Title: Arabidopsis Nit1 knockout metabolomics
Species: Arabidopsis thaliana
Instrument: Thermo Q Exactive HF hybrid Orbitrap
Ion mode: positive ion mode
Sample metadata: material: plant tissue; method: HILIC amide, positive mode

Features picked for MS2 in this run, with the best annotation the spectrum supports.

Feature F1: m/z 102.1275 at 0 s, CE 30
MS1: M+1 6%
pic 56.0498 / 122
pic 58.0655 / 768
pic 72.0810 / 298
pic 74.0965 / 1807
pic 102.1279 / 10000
Fragment formulas: 74.0965 C4H12N+, 72.0810 C4H10N+, 58.0655 C3H8N+. Ion C6H16N+, likely [M+H]+ of C6H15N; structure open. Likely class: Organonitrogen compounds. Confidence 0.92.
Structure candidates for C6H15N [M+H]+, most likely first: Triethylamine, CCN(CC)CC, p=0.45; not listed, p=0.55

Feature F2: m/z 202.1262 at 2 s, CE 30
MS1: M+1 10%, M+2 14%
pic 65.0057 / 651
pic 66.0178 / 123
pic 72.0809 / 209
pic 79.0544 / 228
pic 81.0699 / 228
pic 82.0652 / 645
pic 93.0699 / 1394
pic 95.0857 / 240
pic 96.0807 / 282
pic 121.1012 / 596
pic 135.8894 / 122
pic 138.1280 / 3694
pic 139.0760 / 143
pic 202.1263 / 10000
[M+H]+ of 9-methanesulfinylnonanenitrile (C10H19NOS); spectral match. CS(=O)CCCCCCCCC#N. (Sulfoxides)

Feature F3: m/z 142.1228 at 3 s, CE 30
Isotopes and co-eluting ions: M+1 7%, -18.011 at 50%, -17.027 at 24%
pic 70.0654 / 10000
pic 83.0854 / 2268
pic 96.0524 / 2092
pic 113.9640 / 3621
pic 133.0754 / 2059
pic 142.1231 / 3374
Main product ions: 83.0854 C6H11+, 70.0654 C4H8N+. Ion formula C8H16NO+; adduct and structure open. Confidence 0.99.

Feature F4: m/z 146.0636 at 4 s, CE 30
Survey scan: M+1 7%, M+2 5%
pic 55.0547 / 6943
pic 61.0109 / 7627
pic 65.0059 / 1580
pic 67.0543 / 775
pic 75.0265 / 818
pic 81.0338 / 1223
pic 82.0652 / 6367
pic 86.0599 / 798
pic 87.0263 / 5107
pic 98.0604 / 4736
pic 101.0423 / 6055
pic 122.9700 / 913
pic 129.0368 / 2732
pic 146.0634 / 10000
Peaks explained: 82.0652 C5H8N+, 61.0109 C2H5S+, 55.0547 C4H7+. Ion formula C6H12NOS+; adduct and structure open. Likely class: Sulfoxides. Confidence 1.00.

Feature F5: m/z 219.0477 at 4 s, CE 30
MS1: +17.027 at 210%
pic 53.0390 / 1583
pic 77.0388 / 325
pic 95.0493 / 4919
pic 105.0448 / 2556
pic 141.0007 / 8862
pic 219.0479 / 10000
Neutral formula C12H10O2S ([M+H]+); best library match Diphenylsulfone, SMILES c1ccc(S(=O)(=O)c2ccccc2)cc1. Class: Benzenoids / Benzene and substituted derivatives.

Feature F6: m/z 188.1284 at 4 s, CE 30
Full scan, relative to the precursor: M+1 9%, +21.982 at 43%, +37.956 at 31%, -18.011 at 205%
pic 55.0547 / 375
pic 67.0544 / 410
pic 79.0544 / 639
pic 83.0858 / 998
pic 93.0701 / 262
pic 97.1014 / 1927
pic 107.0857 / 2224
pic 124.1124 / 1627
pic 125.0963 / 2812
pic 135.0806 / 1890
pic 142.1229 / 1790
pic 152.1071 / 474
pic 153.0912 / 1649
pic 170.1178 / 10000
Level 3: related to the [M+H]+ ion of Azelaic acid, O=C(O)CCCCCCCC(=O)O, with +HN -O (-0.9840 Da). That gives C9H17NO3 ([M+H]+). Most simply O replaced by NH (such as acid to amide), position undetermined. The link is tentative.

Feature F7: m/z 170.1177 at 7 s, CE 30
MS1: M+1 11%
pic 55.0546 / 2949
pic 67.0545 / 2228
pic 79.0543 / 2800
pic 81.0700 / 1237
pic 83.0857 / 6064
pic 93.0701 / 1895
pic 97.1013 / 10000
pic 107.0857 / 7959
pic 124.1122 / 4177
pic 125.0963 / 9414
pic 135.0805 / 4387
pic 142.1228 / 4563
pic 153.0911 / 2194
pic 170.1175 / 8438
Ion formula C9H16NO2+; adduct and structure open. Confidence 1.00.

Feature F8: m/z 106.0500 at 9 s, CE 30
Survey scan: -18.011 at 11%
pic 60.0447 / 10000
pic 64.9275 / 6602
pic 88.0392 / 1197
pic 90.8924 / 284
Ion C3H8NO3+, likely [M+H]+ of C3H7NO3; structure open. Likely class: Carboxylic acids and derivatives. Confidence 0.97.
Structure candidates for C3H7NO3 [M+H]+, most likely first: SERINE, NC(CO)C(=O)O, p=0.41; not listed, p=0.59

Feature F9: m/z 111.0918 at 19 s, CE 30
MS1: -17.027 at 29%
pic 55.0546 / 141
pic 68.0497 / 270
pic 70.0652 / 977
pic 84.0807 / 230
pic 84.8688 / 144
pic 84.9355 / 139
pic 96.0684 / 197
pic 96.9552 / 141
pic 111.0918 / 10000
Fragments: 84.0807 C5H10N+, 70.0652 C4H8N+, 68.0497 C4H6N+, 55.0546 C4H7+. Ion formula C6H11N2+; adduct and structure open. Confidence 1.00.

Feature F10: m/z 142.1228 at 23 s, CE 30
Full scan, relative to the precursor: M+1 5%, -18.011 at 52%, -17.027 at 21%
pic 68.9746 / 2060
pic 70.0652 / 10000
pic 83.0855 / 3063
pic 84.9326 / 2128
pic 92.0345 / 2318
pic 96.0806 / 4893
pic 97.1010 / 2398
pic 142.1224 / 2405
Ion formula C8H16NO+; adduct and structure open. Confidence 1.00.
Structure candidates for C8H17NO2 [M+H-H2O]+, most likely first: Pregabalin, CC(C)CC(CN)CC(=O)O, p=0.18; not listed, p=0.82

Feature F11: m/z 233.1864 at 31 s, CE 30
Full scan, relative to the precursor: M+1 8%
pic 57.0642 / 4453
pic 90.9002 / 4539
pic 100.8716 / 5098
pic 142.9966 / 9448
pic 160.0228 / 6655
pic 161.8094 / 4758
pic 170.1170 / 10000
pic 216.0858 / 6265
No confident match or formula.

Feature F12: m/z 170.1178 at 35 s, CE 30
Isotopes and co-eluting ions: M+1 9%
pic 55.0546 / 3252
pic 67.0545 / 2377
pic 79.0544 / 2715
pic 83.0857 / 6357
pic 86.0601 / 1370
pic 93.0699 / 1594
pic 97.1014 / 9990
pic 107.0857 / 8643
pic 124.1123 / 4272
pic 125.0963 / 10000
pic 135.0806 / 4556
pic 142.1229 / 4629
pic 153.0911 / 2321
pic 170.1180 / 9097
Ion formula C9H16NO2+; adduct and structure open. Confidence 1.00.

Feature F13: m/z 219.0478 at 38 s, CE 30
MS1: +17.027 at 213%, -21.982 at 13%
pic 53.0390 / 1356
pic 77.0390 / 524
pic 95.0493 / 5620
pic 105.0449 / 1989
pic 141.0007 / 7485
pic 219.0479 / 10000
Neutral formula C12H10O2S ([M+H]+); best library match Diphenylsulfone, SMILES O=S(=O)(c1ccccc1)c1ccccc1. Belongs to Benzene and substituted derivatives.

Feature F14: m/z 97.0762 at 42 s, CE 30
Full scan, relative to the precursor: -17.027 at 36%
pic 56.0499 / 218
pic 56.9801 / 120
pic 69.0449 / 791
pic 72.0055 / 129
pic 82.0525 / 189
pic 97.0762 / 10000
Ion formula C5H9N2+; adduct and structure open. Confidence 1.00.
Structure candidates, most likely first: 2-ethyl-1H-imidazole, CCc1ncc[nH]1 as [M+H]+, p=0.25; 1,3-dimethylimidazolium, Cn1cc[n+](C)c1 as [M]+, p=0.06; not listed, p=0.69

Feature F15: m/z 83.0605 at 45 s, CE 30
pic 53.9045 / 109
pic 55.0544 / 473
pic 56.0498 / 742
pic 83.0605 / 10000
Ion C4H7N2+, likely [M+H]+ of C4H6N2; structure open. Confidence 0.93.
Structure candidates for C4H6N2 [M+H]+, most likely first: Fomepizole, Cc1cn[nH]c1, p=0.07; 2-Methylimidazole, Cc1ncc[nH]1, p=0.05; 1-Methylimidazole, Cn1ccnc1, p=0.05; 4-methylimidazole, Cc1cnc[nH]1, p=0.04; not listed, p=0.79

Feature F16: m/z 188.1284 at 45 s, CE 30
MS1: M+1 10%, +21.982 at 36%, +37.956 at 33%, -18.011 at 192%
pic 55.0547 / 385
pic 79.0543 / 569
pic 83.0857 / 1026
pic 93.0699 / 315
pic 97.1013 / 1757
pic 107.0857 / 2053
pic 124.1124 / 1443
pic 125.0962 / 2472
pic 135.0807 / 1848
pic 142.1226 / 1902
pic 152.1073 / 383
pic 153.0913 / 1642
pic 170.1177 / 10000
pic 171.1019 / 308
Fragment formulas: 170.1177 C9H16NO2+, 125.0962 C8H13O+, 107.0857 C8H11+. Ion C9H18NO3+, likely [M+H]+ of C9H17NO3; structure open. Likely class: Fatty Acyls. Confidence 0.98.
Structure candidates for C9H17NO3 [M+H]+, most likely first: 9-amino-9-oxononanoic acid, NC(=O)CCCCCCCC(=O)O, p=0.35; 8-amino-7-oxononanoic acid, CC(N)C(=O)CCCCCC(=O)O, p=0.07; 8-amino-2-methyl-8-oxooctanoic acid, CC(CCCCCC(N)=O)C(=O)O, p=0.05; not listed, p=0.53

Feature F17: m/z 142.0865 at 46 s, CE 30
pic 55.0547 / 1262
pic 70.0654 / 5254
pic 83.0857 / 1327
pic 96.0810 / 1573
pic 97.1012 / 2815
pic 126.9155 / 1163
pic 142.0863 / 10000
Main product ions: 96.0810 C6H10N+, 83.0857 C6H11+, 70.0654 C4H8N+, 55.0547 C4H7+. Ion formula C7H12NO2+; adduct and structure open. Confidence 1.00.
Structure candidates for C7H13NO3 [M+H-H2O]+, most likely first: 1-(1-hydroxyethyl)pyrrolidine-2-carboxylic acid, CC(O)N1CCCC1C(=O)O, p=0.19; not listed, p=0.81

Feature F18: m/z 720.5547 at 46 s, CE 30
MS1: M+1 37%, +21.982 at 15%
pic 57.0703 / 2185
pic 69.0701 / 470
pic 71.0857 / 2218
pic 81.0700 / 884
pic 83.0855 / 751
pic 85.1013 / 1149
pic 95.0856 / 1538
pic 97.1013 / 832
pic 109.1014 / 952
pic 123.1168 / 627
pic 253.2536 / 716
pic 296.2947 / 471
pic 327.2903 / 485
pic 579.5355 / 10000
[M+H]+ of PE 34:0, C39H78NO8P (rule-based lipid annotation).

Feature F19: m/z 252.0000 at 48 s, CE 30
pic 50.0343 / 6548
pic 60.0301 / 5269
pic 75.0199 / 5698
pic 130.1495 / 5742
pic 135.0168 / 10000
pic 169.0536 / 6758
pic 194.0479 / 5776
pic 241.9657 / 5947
Not annotated.

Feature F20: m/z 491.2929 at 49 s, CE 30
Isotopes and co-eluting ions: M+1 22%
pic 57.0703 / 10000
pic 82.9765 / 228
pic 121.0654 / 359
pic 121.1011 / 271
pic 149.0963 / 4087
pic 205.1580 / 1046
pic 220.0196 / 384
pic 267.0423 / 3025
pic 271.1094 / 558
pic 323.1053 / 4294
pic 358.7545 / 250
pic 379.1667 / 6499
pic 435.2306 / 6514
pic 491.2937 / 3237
Fragments: 435.2306 C24H36O5P+, 57.0703 C4H9+. Ion C28H44O5P+, likely [M+H]+ of C28H43O5P; structure open. Confidence 0.97.

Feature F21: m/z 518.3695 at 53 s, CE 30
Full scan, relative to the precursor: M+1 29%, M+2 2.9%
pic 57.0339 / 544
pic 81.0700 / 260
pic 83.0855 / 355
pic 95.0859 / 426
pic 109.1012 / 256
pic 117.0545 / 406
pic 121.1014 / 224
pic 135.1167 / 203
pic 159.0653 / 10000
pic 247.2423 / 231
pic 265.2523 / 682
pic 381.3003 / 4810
Main product ions: 381.3003 C23H41O4+, 265.2523 C18H33O+, 159.0653 C7H11O4+, 57.0339 C3H5O+. Ion formula C27H52NO8+; adduct and structure open. Confidence 1.00.

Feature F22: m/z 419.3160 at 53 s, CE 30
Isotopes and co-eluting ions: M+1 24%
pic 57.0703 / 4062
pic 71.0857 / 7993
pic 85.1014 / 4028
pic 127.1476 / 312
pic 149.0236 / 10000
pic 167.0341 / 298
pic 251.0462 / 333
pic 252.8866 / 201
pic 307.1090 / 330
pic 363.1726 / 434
Main product ions: 149.0236 C8H5O3+, 85.1014 C6H13+, 71.0857 C5H11+, 57.0703 C4H9+. Ion C26H43O4+; neutral C26H42O4, RDBE 6; structure open.

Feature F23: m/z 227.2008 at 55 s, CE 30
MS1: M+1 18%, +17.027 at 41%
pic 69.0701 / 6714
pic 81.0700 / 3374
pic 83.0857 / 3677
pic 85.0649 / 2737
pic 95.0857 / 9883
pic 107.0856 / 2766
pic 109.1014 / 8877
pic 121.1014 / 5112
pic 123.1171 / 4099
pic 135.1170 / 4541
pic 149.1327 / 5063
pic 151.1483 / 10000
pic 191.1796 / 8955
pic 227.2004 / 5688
Ion C14H27O2+, likely [M+H]+ of C14H26O2; structure open. Confidence 0.95.

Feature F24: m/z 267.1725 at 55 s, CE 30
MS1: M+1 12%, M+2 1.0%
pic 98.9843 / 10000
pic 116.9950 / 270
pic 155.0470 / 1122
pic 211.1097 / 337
Tributyl phosphate, CCCCOP(=O)(OCCCC)OCCCC; C12H27O4P, [M+H]+. No standard was run. Likely class: Organic phosphoric acids and derivatives. Confidence 0.92.
Structure candidates for C12H27O4P [M+H]+, most likely first: Tributyl phosphate, CCCCOP(=O)(OCCCC)OCCCC, p=0.92; not listed, p=0.08

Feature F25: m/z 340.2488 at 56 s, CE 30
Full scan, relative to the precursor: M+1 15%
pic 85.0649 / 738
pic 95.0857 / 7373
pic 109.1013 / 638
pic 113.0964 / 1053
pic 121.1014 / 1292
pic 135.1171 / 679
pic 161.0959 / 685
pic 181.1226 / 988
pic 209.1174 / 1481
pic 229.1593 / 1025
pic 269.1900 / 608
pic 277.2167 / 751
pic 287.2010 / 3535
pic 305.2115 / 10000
Peaks explained: 305.2115 C19H29O3+, 287.2010 C19H27O2+, 95.0857 C7H11+. Ion C19H34NO4+, likely [M+NH4]+ of C19H30O4; structure open. Confidence 0.98.

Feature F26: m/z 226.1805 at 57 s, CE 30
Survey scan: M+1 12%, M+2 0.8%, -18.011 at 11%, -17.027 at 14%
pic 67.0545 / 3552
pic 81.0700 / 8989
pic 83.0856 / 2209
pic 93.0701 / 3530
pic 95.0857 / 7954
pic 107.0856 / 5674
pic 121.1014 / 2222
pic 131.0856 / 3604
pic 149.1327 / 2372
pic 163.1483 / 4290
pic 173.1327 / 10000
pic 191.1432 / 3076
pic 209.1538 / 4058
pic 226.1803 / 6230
Main product ions: 209.1538 C13H21O2+, 173.1327 C13H17+, 163.1483 C12H19+, 107.0856 C8H11+, 95.0857 C7H11+, 81.0700 C6H9+. Ion formula C13H24NO2+; adduct and structure open. Confidence 1.00.

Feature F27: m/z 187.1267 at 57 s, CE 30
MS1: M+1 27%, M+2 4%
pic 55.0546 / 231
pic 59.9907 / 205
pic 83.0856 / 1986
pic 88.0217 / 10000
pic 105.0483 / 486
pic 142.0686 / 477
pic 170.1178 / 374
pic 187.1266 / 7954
No confident match or formula.

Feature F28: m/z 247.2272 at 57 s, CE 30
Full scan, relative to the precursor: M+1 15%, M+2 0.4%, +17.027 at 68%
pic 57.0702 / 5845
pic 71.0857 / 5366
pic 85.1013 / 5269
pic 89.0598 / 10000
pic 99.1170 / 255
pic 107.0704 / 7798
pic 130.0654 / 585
Ion formula C14H31O3+; adduct and structure open. Likely class: Organooxygen compounds. Confidence 1.00.

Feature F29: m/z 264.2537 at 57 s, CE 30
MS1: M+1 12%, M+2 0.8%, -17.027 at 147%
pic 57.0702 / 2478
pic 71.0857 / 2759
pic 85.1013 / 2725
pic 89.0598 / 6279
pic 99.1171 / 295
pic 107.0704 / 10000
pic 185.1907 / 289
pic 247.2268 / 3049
Fragment formulas: 247.2268 C14H31O3+, 107.0704 C4H11O3+. Ion C14H34NO3+, likely [M+NH4]+ of C14H30O3; structure open. Confidence 0.97.
Structure candidates for C14H30O3 [M+NH4]+, most likely first: 2-(2-decoxyethoxy)ethanol, CCCCCCCCCCOCCOCCO, p=0.24; 2-[2-(8-methylnonoxy)ethoxy]ethanol, CC(C)CCCCCCCOCCOCCO, p=0.08; 2-[2-(7-methylnonoxy)ethoxy]ethanol, CCC(C)CCCCCCOCCOCCO, p=0.04; not listed, p=0.64

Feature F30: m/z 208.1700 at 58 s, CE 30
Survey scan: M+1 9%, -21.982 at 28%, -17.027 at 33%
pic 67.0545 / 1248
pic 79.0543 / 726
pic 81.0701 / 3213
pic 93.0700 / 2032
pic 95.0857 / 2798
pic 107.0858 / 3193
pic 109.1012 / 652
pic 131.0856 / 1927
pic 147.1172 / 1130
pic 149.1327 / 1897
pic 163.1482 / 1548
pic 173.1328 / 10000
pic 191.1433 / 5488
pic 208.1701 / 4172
Main product ions: 191.1433 C13H19O+, 173.1328 C13H17+, 107.0858 C8H11+, 95.0857 C7H11+, 93.0700 C7H9+, 81.0701 C6H9+. Ion formula C13H22NO+; adduct and structure open. Confidence 0.99.
